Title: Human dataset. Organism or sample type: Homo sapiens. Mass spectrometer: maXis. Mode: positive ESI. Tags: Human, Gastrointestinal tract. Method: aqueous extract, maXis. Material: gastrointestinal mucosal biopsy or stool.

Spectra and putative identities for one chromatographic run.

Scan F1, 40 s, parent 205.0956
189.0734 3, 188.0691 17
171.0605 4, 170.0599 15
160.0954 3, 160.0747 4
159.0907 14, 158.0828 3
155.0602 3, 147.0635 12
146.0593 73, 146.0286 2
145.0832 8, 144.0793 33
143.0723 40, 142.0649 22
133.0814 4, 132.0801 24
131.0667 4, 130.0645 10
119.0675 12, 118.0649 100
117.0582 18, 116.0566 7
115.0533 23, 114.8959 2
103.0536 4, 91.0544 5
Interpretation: C11H12N2O2, seen as [M+H]+. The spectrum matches Tryptophan, NC(Cc1c[nH]c2ccccc12)C(=O)O (MSI level 2). Stereochemistry is not determined. Class: Indoles and derivatives.
Peak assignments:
91.0544 C7H7+
115.0533 C9H7+ (C2H6N2O2 lost)
118.0649 C8H8N+ (C3H5NO2 lost)
130.0645 C9H8N+ indolylmethyl (quinolinium)
132.0801 C9H10N+ (C2H3NO2 lost)
142.0649 C10H8N+ (CH5NO2 lost)
143.0723 C10H9N+•
144.0793 C10H10N+ (CH3NO2 lost)
146.0593 C9H8NO+ (C2H5NO lost)
159.0907 C10H11N2+ tryptophan immonium
170.0599 C11H8NO+ (H2O + NH3 lost)
188.0691 C11H10NO2+ (NH3 lost)

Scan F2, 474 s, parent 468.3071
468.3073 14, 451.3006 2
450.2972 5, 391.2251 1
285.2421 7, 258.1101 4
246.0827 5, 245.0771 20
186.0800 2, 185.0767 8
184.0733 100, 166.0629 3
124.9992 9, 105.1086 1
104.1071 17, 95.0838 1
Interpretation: Lipid: LPC 14:0 (C22H46NO7P, [M+H]+).
Peak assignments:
104.1071 C5H14NO+
124.9992 C2H6O4P+
184.0733 C5H15NO4P+
245.0771 C7H18O7P+
285.2421 C17H33O3+
450.2972 C22H45NO6P+ (H2O lost)
468.3073 precursor

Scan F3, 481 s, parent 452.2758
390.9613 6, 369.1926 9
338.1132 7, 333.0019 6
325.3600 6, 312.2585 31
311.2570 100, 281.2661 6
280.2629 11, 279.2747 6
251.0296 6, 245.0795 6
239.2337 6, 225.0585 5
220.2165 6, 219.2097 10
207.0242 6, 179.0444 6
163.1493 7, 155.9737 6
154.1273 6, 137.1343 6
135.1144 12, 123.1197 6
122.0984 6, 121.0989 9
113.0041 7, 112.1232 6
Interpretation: Lipid: LPE 16:1 (C21H42NO7P, [M+H]+).
Peak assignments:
219.2097 C16H27+
280.2629 C18H34NO+
311.2570 C19H35O3+

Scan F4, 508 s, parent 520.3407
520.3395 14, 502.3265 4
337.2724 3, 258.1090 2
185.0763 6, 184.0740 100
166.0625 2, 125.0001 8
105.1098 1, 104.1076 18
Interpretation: Fragments are those of a lysophosphatidylcholine. Mass fits LPC 18:2, C26H50NO7P, as [M+H]+.
Peak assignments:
104.1076 C5H14NO+
125.0001 C2H6O4P+
520.3395 precursor

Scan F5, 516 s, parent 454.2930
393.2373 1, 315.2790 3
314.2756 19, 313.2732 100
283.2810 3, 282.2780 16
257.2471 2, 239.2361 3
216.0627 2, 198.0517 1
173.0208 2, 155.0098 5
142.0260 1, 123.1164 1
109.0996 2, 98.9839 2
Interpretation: lysophosphatidylethanolamine; LPE 16:0; C21H44NO7P; [M+H]+.
Peak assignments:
155.0098 C3H8O5P+
282.2780 C18H36NO+
313.2732 C19H37O3+

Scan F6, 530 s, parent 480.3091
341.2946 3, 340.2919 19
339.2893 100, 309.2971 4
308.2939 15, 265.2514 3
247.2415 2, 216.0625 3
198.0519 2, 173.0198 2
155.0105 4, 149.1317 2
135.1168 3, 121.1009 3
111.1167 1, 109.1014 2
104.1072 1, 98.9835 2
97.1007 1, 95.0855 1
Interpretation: lysophosphatidylethanolamine; LPE 18:1; C23H46NO7P; [M+H]+. The chain is known only by its carbons and double bonds.
Peak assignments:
308.2939 C20H38NO+
339.2893 C21H39O3+

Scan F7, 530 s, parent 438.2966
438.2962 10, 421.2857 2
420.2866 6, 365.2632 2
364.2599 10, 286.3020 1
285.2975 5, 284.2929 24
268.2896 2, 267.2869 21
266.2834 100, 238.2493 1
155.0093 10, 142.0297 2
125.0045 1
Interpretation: C21H44NO6P, [M+H]+: LPE O-16:1 or an isomer (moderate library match). Double-bond position and branching are not determined.
Peak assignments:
155.0093 C3H8O5P+
266.2834 C18H36N+
284.2929 C18H38NO+
364.2599 C18H39NO4P+ (C3H6O2 lost)
420.2866 C21H43NO5P+ (H2O lost)
438.2962 precursor

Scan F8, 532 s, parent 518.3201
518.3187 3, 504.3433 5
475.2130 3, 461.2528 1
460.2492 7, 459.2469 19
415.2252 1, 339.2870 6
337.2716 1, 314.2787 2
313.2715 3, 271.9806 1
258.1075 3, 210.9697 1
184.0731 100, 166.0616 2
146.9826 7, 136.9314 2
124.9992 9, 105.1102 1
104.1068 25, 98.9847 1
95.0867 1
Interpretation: The ion is C24H50NNaO7P+. Confidence 1.00.
Peak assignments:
104.1068 C5H14NO+
459.2469 C21H41NaO7P+ (C3H9N lost)
518.3187 precursor

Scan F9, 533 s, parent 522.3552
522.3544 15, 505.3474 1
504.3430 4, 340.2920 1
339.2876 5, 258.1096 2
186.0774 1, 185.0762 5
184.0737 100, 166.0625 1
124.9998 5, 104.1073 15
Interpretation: Level 3: LPC 18:1 | C26H52NO7P | [M+H]+.
Peak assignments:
104.1073 C5H14NO+
124.9998 C2H6O4P+
184.0737 C5H15NO4P+
339.2876 C21H39O3+
522.3544 precursor

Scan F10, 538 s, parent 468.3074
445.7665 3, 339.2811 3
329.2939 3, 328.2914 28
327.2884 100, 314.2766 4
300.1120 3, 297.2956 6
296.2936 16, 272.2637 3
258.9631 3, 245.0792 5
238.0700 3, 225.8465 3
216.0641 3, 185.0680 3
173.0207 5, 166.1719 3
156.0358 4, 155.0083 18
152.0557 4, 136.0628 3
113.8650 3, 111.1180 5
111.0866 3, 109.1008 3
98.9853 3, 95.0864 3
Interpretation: Fragments are those of a lysophosphatidylethanolamine. Mass fits LPE 17:0, C22H46NO7P, as [M+H]+. Branching and the place of the chain on the backbone are not determined.
Peak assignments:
173.0207 C3H10O6P+
296.2936 C19H38NO+
327.2884 C20H39O3+

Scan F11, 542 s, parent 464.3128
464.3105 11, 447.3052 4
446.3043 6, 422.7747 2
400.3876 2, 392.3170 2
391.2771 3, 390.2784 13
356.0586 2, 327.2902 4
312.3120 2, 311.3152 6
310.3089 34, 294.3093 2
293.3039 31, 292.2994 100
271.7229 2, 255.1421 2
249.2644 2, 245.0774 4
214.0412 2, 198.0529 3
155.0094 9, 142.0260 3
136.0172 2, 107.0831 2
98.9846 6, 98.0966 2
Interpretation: C23H47NO6P+; most likely C23H46NO6P as [M+H]+. No structure assigned. Class: Glycerophospholipids. Confidence 0.96.
Structure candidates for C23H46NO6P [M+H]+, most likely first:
CCCCCC=CCC=CCCCCCCCCNCCOP(=O)(O)OCC(O)CO (in silico), p=0.14
something else, p=0.86
Peak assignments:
98.9846 H4O4P+
155.0094 C3H8O5P+
292.2994 C20H38N+
310.3089 C20H40NO+
327.2902 C20H39O3+
390.2784 C20H41NO4P+ (C3H6O2 lost)
446.3043 C23H45NO5P+ (H2O lost)
464.3105 precursor

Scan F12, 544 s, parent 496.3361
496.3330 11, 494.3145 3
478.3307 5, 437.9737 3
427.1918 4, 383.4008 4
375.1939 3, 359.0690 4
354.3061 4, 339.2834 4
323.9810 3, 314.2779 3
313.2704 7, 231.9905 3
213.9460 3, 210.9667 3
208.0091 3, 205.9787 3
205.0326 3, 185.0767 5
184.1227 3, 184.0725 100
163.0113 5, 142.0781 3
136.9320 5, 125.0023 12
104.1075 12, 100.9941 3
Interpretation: LPC 16:0, C24H50NO7P, [M+H]+; lysophosphatidylcholine by its class-specific fragments.
Peak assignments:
104.1075 C5H14NO+
184.0725 C5H15NO4P+
478.3307 C24H49NO6P+ (H2O lost)
496.3330 precursor

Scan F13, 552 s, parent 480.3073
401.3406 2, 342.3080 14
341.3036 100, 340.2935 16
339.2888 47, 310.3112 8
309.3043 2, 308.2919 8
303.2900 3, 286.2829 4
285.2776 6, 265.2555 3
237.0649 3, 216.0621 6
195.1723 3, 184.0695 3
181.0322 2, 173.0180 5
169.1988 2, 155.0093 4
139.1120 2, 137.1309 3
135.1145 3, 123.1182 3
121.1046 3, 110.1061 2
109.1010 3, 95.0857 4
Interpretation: lysophosphatidylethanolamine; LPE 18:1; C23H46NO7P; [M+H]+.
Peak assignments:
155.0093 C3H8O5P+
216.0621 C5H15NO6P+
285.2776 C18H37O2+
308.2919 C20H38NO+
310.3112 C20H40NO+
339.2888 C21H39O3+
341.3036 C21H41O3+

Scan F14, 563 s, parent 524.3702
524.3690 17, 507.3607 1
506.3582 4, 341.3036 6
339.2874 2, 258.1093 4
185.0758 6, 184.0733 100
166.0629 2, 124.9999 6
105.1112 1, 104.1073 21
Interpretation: LPC 18:0, C26H54NO7P, [M+H]+; lysophosphatidylcholine by its class-specific fragments.
Peak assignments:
104.1073 C5H14NO+
124.9999 C2H6O4P+
184.0733 C5H15NO4P+
341.3036 C21H41O3+
506.3582 C26H53NO6P+ (H2O lost)
524.3690 precursor

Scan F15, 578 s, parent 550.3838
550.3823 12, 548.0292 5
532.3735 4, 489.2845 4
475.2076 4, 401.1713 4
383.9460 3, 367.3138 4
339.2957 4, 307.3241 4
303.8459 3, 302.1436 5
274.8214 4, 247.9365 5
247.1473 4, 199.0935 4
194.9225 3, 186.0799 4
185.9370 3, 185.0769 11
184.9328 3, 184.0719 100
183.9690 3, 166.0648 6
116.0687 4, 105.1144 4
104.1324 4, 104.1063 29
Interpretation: Fragments are those of a lysophosphatidylcholine. Mass fits LPC 20:1, C28H56NO7P, as [M+H]+.
Peak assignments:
104.1063 C5H14NO+
166.0648 C12H8N+
184.0719 C5H15NO4P+
532.3735 C28H55NO6P+ (H2O lost)
550.3823 precursor

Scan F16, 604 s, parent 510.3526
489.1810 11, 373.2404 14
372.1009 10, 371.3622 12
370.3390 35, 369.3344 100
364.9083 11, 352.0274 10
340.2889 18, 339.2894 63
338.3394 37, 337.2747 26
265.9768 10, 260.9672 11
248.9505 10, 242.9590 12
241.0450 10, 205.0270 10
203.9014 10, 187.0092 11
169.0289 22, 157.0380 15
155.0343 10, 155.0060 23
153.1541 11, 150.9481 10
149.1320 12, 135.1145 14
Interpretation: Lipid: LPE 20:0 (C25H52NO7P, [M+H]+).
Peak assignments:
149.1320 C11H17+
155.0343 C7H7O4+
241.0450 C7H14O7P+
338.3394 C22H44NO+
339.2894 C21H39O3+
369.3344 C23H45O3+

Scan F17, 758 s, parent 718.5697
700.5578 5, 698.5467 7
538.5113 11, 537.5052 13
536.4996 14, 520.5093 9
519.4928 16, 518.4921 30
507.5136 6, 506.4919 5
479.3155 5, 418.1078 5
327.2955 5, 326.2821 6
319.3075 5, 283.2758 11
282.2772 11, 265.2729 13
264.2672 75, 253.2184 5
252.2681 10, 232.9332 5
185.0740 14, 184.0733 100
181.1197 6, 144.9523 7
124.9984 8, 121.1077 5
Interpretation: Lipid: PC O-32:1 (C40H80NO7P, [M+H]+).
Peak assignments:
124.9984 C2H6O4P+
184.0733 C5H15NO4P+
252.2681 C17H34N+
264.2672 C18H34N+
282.2772 C18H36NO+
326.2821 C23H36N+
506.4919 C33H64NO2+
507.5136 C34H67O2+
518.4921 C34H64NO2+
519.4928 C38H63+
520.5093 C34H66NO2+
536.4996 C34H66NO3+
537.5052 C38H65O+
700.5578 C40H79NO6P+ (H2O lost)
